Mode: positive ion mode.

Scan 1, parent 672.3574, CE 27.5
strong (>30%): 79.0546 [C6H7+] 81.0702 [C6H9+] 91.0545 [C7H7+] 93.0701 [C7H9+] 105.0700 [C8H9+] 267.1580 [C15H23O4+] 475.2674 [C27H39O7+]
medium (5-30%): 67.0548 [C5H7+] 163.1113 [C11H15O+] 283.1532 [C15H23O5+]
Which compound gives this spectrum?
Likely formula C33H50O13 ([M+NH4]+, ion C33H54NO13+).

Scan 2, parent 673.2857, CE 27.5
strong (>30%): 237.1012 [C15H13N2O+] 293.0913 [C17H13N2O3+] 351.0965 [C19H15N2O5+] 550.2158 [C29H32N3O8+] 551.2242 [C29H33N3O8+•]
medium (5-30%): 81.0339 [C5H5O+] 138.0909 [C8H12NO+] 249.1018 [C16H13N2O+] 277.0960 [C17H13N2O2+] 493.2770
Annotation?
Likely formula C36H40N4O9 ([M+H]+, ion C36H41N4O9+). Likely class: Tetrapyrroles and derivatives.

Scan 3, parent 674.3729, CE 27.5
strong (>30%): 67.0548 [C5H7+] 79.0546 [C6H7+] 81.0702 [C6H9+] 93.0700 [C7H9+] 269.1737 [C15H25O4+] 283.1527 [C15H23O5+] 477.2828 [C27H41O7+]
medium (5-30%): 55.0549 [C4H7+] 107.0856 [C8H11+] 163.1111 [C11H15O+]
Best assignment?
Likely formula C33H52O13 ([M+NH4]+, ion C33H56NO13+).

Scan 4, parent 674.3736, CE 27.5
strong (>30%): 67.0548 [C5H7+] 79.0546 [C6H7+] 81.0339 [C5H5O+] 81.0703 [C6H9+] 93.0701 [C7H9+] 283.1530 [C15H23O5+] 477.2834 [C27H41O7+]
medium (5-30%): 57.0342 [C3H5O+] 91.0544 [C7H7+] 107.0856 [C8H11+]
What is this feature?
Likely formula C33H52O13 ([M+NH4]+, ion C33H56NO13+).

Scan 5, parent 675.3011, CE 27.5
strong (>30%): 339.1327 [C19H19N2O4+] 552.2319 [C29H34N3O8+]
medium (5-30%): 138.0909 [C8H12NO+] 166.0857 [C9H12NO2+] 172.0385 [C10H6NO2+] 204.0648 [C11H10NO3+] 355.1277 [C19H19N2O5+] 367.1274 [C20H19N2O5+] 520.2048 611.2470
Annotation?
Likely formula C36H42N4O9 ([M+H]+, ion C36H43N4O9+). Likely class: Tetrapyrroles and derivatives.

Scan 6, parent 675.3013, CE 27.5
strong (>30%): 339.1327 [C19H19N2O4+] 552.2319 [C29H34N3O8+]
medium (5-30%): 138.0908 [C8H12NO+] 166.0855 [C9H12NO2+] 172.0388 [C10H6NO2+] 204.0649 [C11H10NO3+] 327.1328 [C18H19N2O4+] 355.1266 [C16H21NO8+•] 367.1275 [C20H19N2O5+] 611.2476 [C34H35N4O7+ loss of C2H8O2]
Identity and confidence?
Likely formula C36H42N4O9 ([M+H]+, ion C36H43N4O9+). Likely class: Tetrapyrroles and derivatives.

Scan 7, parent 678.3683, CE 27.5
strong (>30%): 67.0548 [C5H7+] 81.0338 [C5H5O+] 81.0703 [C6H9+] 91.0545 [C7H7+] 105.0699 [C8H9+] 109.1012 [C8H13+] 133.1008 [C10H13+] 211.1322 [C12H19O3+] 253.1425 [C14H21O4+] 481.2781 [C26H41O8+]
Best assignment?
Likely formula C32H52O14 ([M+NH4]+, ion C32H56NO14+).

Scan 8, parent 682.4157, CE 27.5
strong (>30%): 93.0700 [C7H9+] 107.0855 [C8H11+] 119.0853 [C9H11+] 145.1006 [C11H13+] 457.3293 [C29H45O4+]
medium (5-30%): 95.0856 [C7H11+] 105.0698 [C8H9+] 131.0851 [C10H11+] 159.1162 [C12H15+] 467.3139
What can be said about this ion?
C36H56O11, [M+NH4]+: Ilexsaponin A1 or an isomer (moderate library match). C12(C)CCC(O)C(C)(C(=O)O)C1CCC1(C)C2CC=C2C3C(C(=O)OC4OC(CO)C(O)C(O)C4O)(CCC(C)C3(C)O)CCC21C The isomer Phytolaccoside B (COC(=O)C1(C)CCC2(C(=O)O)CCC3(C)C(=CCC4C5(C)CC(O)C(OC6OCC(O)C(O)C6O)C(C)(CO)C5CCC43C)C2C1) fits about as well. Compound class: Lipids and lipid-like molecules > Prenol lipids.

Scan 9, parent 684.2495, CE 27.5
strong (>30%): 81.0339 [C5H5O+] 81.0703 [C6H9+] 85.0288 [C4H5O2+] 145.0643 [C10H9O+] 167.0697 [C9H11O3+] 173.0592 [C11H9O2+] 190.0618 [C11H10O3+•] 205.0853 [C12H13O3+] 217.0853 [C13H13O3+] 265.1064 [C14H17O5+]
Identity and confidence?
Composition C31H42NO16+; not identified further. Likely class: Lignan glycosides.

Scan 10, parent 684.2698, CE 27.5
strong (>30%): 81.0703 [C6H9+] 85.0288 [C4H5O2+] 127.0387 [C6H7O3+] 135.1165 [C10H15+] 153.1270 [C10H17O+]
medium (5-30%): 69.0340 [C4H5O+] 71.0497 [C4H7O+] 93.0701 [C7H9+] 97.0286 [C5H5O2+] 109.0285 [C6H5O2+]
Identity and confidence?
Likely formula C28H42O18 ([M+NH4]+, ion C28H46NO18+).

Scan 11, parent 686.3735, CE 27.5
strong (>30%): 79.0546 [C6H7+] 81.0702 [C6H9+] 91.0544 [C7H7+] 93.0701 [C7H9+] 283.1531 [C15H23O5+] 489.2829 [C28H41O7+]
medium (5-30%): 67.0548 [C5H7+] 105.0699 [C8H9+] 119.0854 [C9H11+] 281.1739 [C16H25O4+]
Annotation?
Likely formula C34H52O13 ([M+NH4]+, ion C34H56NO13+).

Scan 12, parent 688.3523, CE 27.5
strong (>30%): 283.1530 [C15H23O5+] 491.2624 [C27H39O8+]
medium (5-30%): 55.0549 [C4H7+] 57.0342 [C3H5O+] 79.0546 [C6H7+] 81.0703 [C6H9+] 93.0700 [C7H9+] 107.0856 [C8H11+] 145.1008 [C11H13+] 163.1113 [C11H15O+]
Identity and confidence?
Likely formula C33H50O14 ([M+NH4]+, ion C33H54NO14+).

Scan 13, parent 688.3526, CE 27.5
strong (>30%): 93.0701 [C7H9+] 163.1112 [C11H15O+] 283.1530 [C15H23O5+] 491.2622 [C27H39O8+]
medium (5-30%): 55.0549 [C4H7+] 57.0342 [C3H5O+] 79.0546 [C6H7+] 81.0703 [C6H9+] 83.0495 [C5H7O+] 145.1008 [C11H13+]
What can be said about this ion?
Likely formula C33H50O14 ([M+NH4]+, ion C33H54NO14+).

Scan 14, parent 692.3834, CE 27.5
strong (>30%): 55.0550 [C4H7+] 67.0548 [C5H7+] 79.0546 [C6H7+] 81.0703 [C6H9+] 91.0545 [C7H7+] 93.0702 [C7H9+] 107.0857 [C8H11+] 109.1012 [C8H13+] 495.2934 [C27H43O8+]
medium (5-30%): 269.1736 [C15H25O4+]
What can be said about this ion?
Likely formula C33H54O14 ([M+NH4]+, ion C33H58NO14+).

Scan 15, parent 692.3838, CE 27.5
strong (>30%): 81.0339 [C5H5O+] 81.0703 [C6H9+] 105.0699 [C8H9+] 119.0854 [C9H11+] 147.1164 [C11H15+] 193.1217 [C12H17O2+] 211.1323 [C12H19O3+] 267.1581 [C15H23O4+] 285.1686 [C15H25O5+] 495.2933 [C27H43O8+]
What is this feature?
Likely formula C33H54O14 ([M+NH4]+, ion C33H58NO14+).

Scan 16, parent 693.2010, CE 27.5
strong (>30%): 111.0440 [C6H7O2+] 119.0490 [C8H7O+] 147.0436 [C9H7O2+] 163.0384 [C9H7O3+]
medium (5-30%): 83.0495 [C5H7O+] 129.0543 [C6H9O3+] 135.0436 [C8H7O2+] 139.0386 [C7H7O3+] 145.0280 [C9H5O2+] 447.1117 [C18H23O13+]
What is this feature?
Best ion formula, uncertain: C32H37O17+.

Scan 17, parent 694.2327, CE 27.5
strong (>30%): 83.0495 [C5H7O+] 93.0337 [C6H5O+] 111.0440 [C6H7O2+] 119.0490 [C8H7O+] 129.0543 [C6H9O3+] 139.0385 [C7H7O3+] 147.0436 [C9H7O2+] 157.0491 [C7H9O4+] 175.0595 [C7H11O5+]
medium (5-30%): 273.0594 [C11H13O8+]
Which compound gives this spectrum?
Likely formula C32H36O16 ([M+NH4]+, ion C32H40NO16+).

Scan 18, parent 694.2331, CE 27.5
strong (>30%): 83.0495 [C5H7O+] 93.0337 [C6H5O+] 111.0441 [C6H7O2+] 129.0543 [C6H9O3+] 139.0386 [C7H7O3+] 147.0436 [C9H7O2+] 157.0491 [C7H9O4+] 175.0595 [C7H11O5+]
medium (5-30%): 119.0489 [C8H7O+] 273.0595 [C11H13O8+]
Which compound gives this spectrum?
Likely formula C32H36O16 ([M+NH4]+, ion C32H40NO16+).

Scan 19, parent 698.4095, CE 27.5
strong (>30%): 105.0699 [C8H9+] 107.0856 [C8H11+] 119.0854 [C9H11+] 131.0851 [C10H11+] 133.1008 [C10H13+] 145.1007 [C11H13+] 187.1475 [C14H19+] 439.3192 [C29H43O3+] 455.3137 [C29H43O4+]
medium (5-30%): 161.1319 [C12H17+]
Annotation?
Likely formula C36H56O12 ([M+NH4]+, ion C36H60NO12+). Likely class: Prenol lipids.

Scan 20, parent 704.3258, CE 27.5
strong (>30%): 93.0700 [C7H9+] 121.1009 [C9H13+]
medium (5-30%): 79.0546 [C6H7+] 91.0544 [C7H7+] 107.0855 [C8H11+] 119.0853 [C9H11+] 137.0593 [C8H9O2+] 149.0958 [C10H13O+] 167.1061 [C10H15O2+] 175.0747 [C11H11O2+]
What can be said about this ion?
Likely formula C36H46O13 ([M+NH4]+, ion C36H50NO13+).

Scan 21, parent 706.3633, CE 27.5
strong (>30%): 81.0339 [C5H5O+] 81.0703 [C6H9+] 91.0545 [C7H7+] 105.0700 [C8H9+] 133.1009 [C10H13+] 193.1218 [C12H17O2+] 211.1323 [C12H19O3+] 285.1686 [C15H25O5+] 299.1479 [C15H23O6+] 509.2731 [C27H41O9+]
Best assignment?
Likely formula C33H52O15 ([M+NH4]+, ion C33H56NO15+).

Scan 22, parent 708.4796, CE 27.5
strong (>30%): 86.0967 [C5H12N+] 124.9995 [C2H6O4P+] 184.0727 [C5H15NO4P+]
medium (5-30%): 55.0549 [C4H7+] 60.0814 [C3H10N+] 69.0705 [C5H9+] 83.0859 [C6H11+] 519.3662 708.4786 [C36H71NO10P+ precursor]
weak (<5%): 97.1012 [C7H13+]
What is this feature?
Composition C36H71NO10P+; not identified further. Likely class: Glycerophospholipids.

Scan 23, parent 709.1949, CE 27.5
strong (>30%): 83.0495 [C5H7O+] 93.0337 [C6H5O+] 111.0441 [C6H7O2+] 129.0543 [C6H9O3+] 139.0386 [C7H7O3+] 157.0492 [C7H9O4+] 251.0694 [C16H11O3+] 279.0642 [C17H11O4+] 297.0748 [C17H13O5+] 325.0694 [C18H13O6+]
Identity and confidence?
Likely formula C32H36O18 ([M+H]+, ion C32H37O18+).
Possible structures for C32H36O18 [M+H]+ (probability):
- O=C(OC1CC(O)(C(=O)O)CC(O)C1O)C1C(C(=O)OC2CC(O)(C(=O)O)CC(O)C2O)C(c2ccc(O)c(O)c2)C1c1ccc(O)c(O)c1: 0.19
- other: 0.81

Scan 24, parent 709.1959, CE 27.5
strong (>30%): 163.0384 [C9H7O3+]
medium (5-30%): 83.0495 [C5H7O+] 93.0337 [C6H5O+] 111.0441 [C6H7O2+] 117.0334 [C8H5O+] 135.0437 [C8H7O2+] 139.0386 [C7H7O3+] 145.0280 [C9H5O2+] 279.0640 [C17H11O4+] 297.0738
What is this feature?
Likely formula C32H36O18 ([M+H]+, ion C32H37O18+).

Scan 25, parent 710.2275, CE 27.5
strong (>30%): 83.0495 [C5H7O+] 93.0337 [C6H5O+] 111.0441 [C6H7O2+] 129.0544 [C6H9O3+] 139.0386 [C7H7O3+] 157.0491 [C7H9O4+] 175.0597 [C7H11O5+]
medium (5-30%): 85.0287 [C4H5O2+] 121.0283 [C7H5O2+] 273.0595 [C11H13O8+]
What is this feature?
Likely formula C32H36O17 ([M+NH4]+, ion C32H40NO17+).

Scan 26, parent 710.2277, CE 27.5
strong (>30%): 83.0495 [C5H7O+] 111.0441 [C6H7O2+] 129.0544 [C6H9O3+] 139.0386 [C7H7O3+] 147.0437 [C9H7O2+] 157.0490 [C7H9O4+] 163.0383 [C9H7O3+] 175.0593 [C7H11O5+] 263.0702 [C17H11O3+]
medium (5-30%): 121.0282 [C7H5O2+]
Annotation?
Likely formula C32H36O17 ([M+NH4]+, ion C32H40NO17+).

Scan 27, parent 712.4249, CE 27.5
strong (>30%): 67.0548 [C5H7+] 79.0546 [C6H7+] 81.0702 [C6H9+] 91.0544 [C7H7+] 93.0700 [C7H9+] 117.0698 [C9H9+] 135.0801 [C9H11O+] 255.1216 [C13H19O5+] 335.2567 [C21H35O3+] 515.3345 [C31H47O6+]
Best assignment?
Likely formula C37H58O12 ([M+NH4]+, ion C37H62NO12+).

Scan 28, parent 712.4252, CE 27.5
strong (>30%): 67.0548 [C5H7+] 79.0546 [C6H7+] 81.0703 [C6H9+] 91.0545 [C7H7+] 93.0701 [C7H9+] 107.0856 [C8H11+] 117.0697 [C9H9+] 135.0801 [C9H11O+] 255.1217 [C13H19O5+] 335.2569 [C21H35O3+]
What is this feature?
Likely formula C37H58O12 ([M+NH4]+, ion C37H62NO12+).

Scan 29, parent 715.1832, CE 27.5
strong (>30%): 715.1818 [C32H36NaO17+ precursor]
medium (5-30%): 163.0382 [C9H7O3+] 361.0860 [C25H13O3+] 377.0824 697.1734 [C32H34NaO16+ loss of H2O]
weak (<5%): 197.0421 [C7H10NaO5+] 215.0520 [C7H12NaO6+] 495.1269 523.1189 [C25H24NaO11+] 541.1342 [C27H25O12+]
What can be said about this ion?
Likely formula C32H36O17 ([M+Na]+, ion C32H36NaO17+). Likely class: Organooxygen compounds.

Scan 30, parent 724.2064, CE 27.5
strong (>30%): 295.0590 [C17H11O5+]
medium (5-30%): 221.0589 [C15H9O2+] 223.0745 [C15H11O2+] 249.0537 [C16H9O3+] 251.0694 [C16H11O3+] 269.0797 [C16H13O4+] 285.0745 [C16H13O5+] 313.0693 [C17H13O6+]
weak (<5%): 267.0643 [C16H11O4+] 341.0641
Which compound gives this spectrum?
Likely formula C32H34O18 ([M+NH4]+, ion C32H38NO18+).
Possible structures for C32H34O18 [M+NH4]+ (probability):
- O=C(OC1CC(O)(C(=O)O)CC(O)C1O)C1=Cc2cc(O)c(O)cc2C(c2ccc(O)c(O)c2)C1C(=O)OC1CC(O)(C(=O)O)CC(O)C1O: 0.13
- O=C(C=Cc1ccc(O)c2c1C(C(=O)OC1CC(O)(C(=O)O)CC(O)C1O)C(c1ccc(O)c(O)c1)O2)OC1CC(O)(C(=O)O)CC(O)C1O: 0.06
- O=C(C=Cc1cc(O)c2c(c1)C(C(=O)OC1CC(O)(C(=O)O)CC(O)C1O)C(c1ccc(O)c(O)c1)O2)OC1CC(O)(C(=O)O)CC(O)C1O: 0.05
- other: 0.76

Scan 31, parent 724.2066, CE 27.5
strong (>30%): 249.0535 [C16H9O3+] 295.0589 [C17H11O5+] 323.0537 [C18H11O6+]
medium (5-30%): 221.0589 [C15H9O2+] 239.0693 [C15H11O3+] 267.0640 [C16H11O4+] 277.0483 [C17H9O4+] 279.0638
weak (<5%): 193.0643 305.0433
Best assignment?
Likely formula C32H34O18 ([M+NH4]+, ion C32H38NO18+).
Possible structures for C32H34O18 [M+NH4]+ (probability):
- O=C(OC1CC(O)(C(=O)O)CC(O)C1O)C1=Cc2cc(O)c(O)cc2C(c2ccc(O)c(O)c2)C1C(=O)OC1CC(O)(C(=O)O)CC(O)C1O: 0.13
- O=C(C=Cc1ccc(O)c2c1C(C(=O)OC1CC(O)(C(=O)O)CC(O)C1O)C(c1ccc(O)c(O)c1)O2)OC1CC(O)(C(=O)O)CC(O)C1O: 0.06
- O=C(C=Cc1cc(O)c2c(c1)C(C(=O)OC1CC(O)(C(=O)O)CC(O)C1O)C(c1ccc(O)c(O)c1)O2)OC1CC(O)(C(=O)O)CC(O)C1O: 0.05
- other: 0.76

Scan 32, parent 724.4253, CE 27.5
strong (>30%): 107.0856 [C8H11+] 119.0853 [C9H11+] 133.1009 [C10H13+] 145.1008 [C11H13+] 249.0535 [C16H9O3+] 295.0588 [C17H11O5+] 323.0537 [C18H11O6+] 439.3183 467.3166 [C30H43O4+] 485.3242 [C30H45O5+]
Annotation?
Likely formula C38H58O12 ([M+NH4]+, ion C38H62NO12+).

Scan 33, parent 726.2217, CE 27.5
strong (>30%): 163.0384 [C9H7O3+]
medium (5-30%): 83.0495 [C5H7O+] 111.0440 [C6H7O2+] 117.0334 [C8H5O+] 135.0437 [C8H7O2+] 139.0386 [C7H7O3+] 145.0280 [C9H5O2+] 279.0641 [C17H11O4+] 295.0590 [C17H11O5+] 499.1213 [C25H23O11+]
Best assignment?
Likely formula C32H36O18 ([M+NH4]+, ion C32H40NO18+).
Possible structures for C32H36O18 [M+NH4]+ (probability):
- O=C(OC1CC(O)(C(=O)O)CC(O)C1O)C1C(C(=O)OC2CC(O)(C(=O)O)CC(O)C2O)C(c2ccc(O)c(O)c2)C1c1ccc(O)c(O)c1: 0.14
- other: 0.86

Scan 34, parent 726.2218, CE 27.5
strong (>30%): 111.0440 [C6H7O2+] 163.0384 [C9H7O3+]
medium (5-30%): 83.0495 [C5H7O+] 93.0337 [C6H5O+] 129.0543 [C6H9O3+] 135.0437 [C8H7O2+] 139.0385 [C7H7O3+] 145.0280 [C9H5O2+] 279.0644 [C17H11O4+] 499.1220 [C25H23O11+]
What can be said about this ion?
Likely formula C32H36O18 ([M+NH4]+, ion C32H40NO18+).
Possible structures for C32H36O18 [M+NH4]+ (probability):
- O=C(OC1CC(O)(C(=O)O)CC(O)C1O)C1C(C(=O)OC2CC(O)(C(=O)O)CC(O)C2O)C(c2ccc(O)c(O)c2)C1c1ccc(O)c(O)c1: 0.14
- other: 0.86

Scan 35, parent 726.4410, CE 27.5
strong (>30%): 107.0856 [C8H11+] 119.0854 [C9H11+] 121.1009 [C9H13+] 133.1008 [C10H13+] 145.1007 [C11H13+] 159.1163 [C12H15+] 187.1474 [C14H19+] 199.1476 [C15H19+] 205.1581 [C14H21O+] 469.3294
Identity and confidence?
Level 3: related to the [M+NH4]+ ion of Ilexhainanoside D, CC1(C)CCC2(C(=O)OC3OC(CO)C(O)C(O)C3O)CCC3(C)C(=CCC4C5(C)CCC(O)C(C)(C(=O)O)C5CCC43C)C2C1O, with +C2H4O (+44.0262 Da). Formula C38H60O12, [M+NH4]+. The formula is firmer than the structure.

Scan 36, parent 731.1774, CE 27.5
strong (>30%): 377.0828 [C16H18NaO9+]
medium (5-30%): 163.0383 [C9H7O3+] 215.0518 [C7H12NaO6+]
weak (<5%): 135.0437 145.0281 185.0207 197.0413 359.0712 378.0878
What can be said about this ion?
Composition C32H36NaO18+; not identified further. Likely class: Organooxygen compounds.

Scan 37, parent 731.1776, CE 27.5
strong (>30%): 377.0829 [C16H18NaO9+]
medium (5-30%): 163.0385 [C9H7O3+] 215.0517 [C7H12NaO6+]
weak (<5%): 135.0439 145.0284 164.0420 185.0207 197.0417 359.0754 378.0868
Identity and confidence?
Composition C32H36NaO18+; not identified further. Likely class: Organooxygen compounds.

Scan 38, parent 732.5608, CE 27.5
strong (>30%): 60.0450 [C2H6NO+] 262.2526 [C18H32N+] 552.4964 [C34H66NO4+] 570.5049
medium (5-30%): 67.0547 [C5H7+] 69.0704 [C5H9+] 81.0701 [C6H9+] 91.0544 [C7H7+] 95.0856 [C7H11+] 280.2634 [C18H34NO+]
Which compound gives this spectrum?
Likely formula C40H77NO10 ([M+H]+, ion C40H78NO10+). Likely class: Sphingolipids.

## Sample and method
Species named by the depositors: Nerium oleander
Mass spectrometer: Q Exactive
Data set: Reference metabolome of Nerium oleander, several tissues, redundant spectra removed
